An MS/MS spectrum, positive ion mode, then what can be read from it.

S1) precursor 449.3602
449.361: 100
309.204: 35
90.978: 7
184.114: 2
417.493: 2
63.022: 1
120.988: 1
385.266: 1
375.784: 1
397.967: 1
Likely formula C26H50O4 ([M+Na]+, ion C26H50NaO4+). Likely class: Fatty Acyls. RT = 11.4 min.
Peak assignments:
309.204: C16H30NaO4+ (loss of C10H20)
449.361: C26H50NaO4+ precursor
Candidates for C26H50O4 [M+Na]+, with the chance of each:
bis(8-methylnonyl) hexanedioate, CC(C)CCCCCCCOC(=O)CCCCC(=O)OCCCCCCCC(C)C 0.10
didecyl hexanedioate, CCCCCCCCCCOC(=O)CCCCC(=O)OCCCCCCCCCC 0.04
bis(2-propylheptyl) hexanedioate, CCCCCC(CCC)COC(=O)CCCCC(=O)OCC(CCC)CCCCC 0.03
other 0.83

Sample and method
Acquired on: Thermo Fusion
Sample: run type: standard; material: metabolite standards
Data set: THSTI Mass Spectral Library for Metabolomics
Tags: metabolomics, standards
Repository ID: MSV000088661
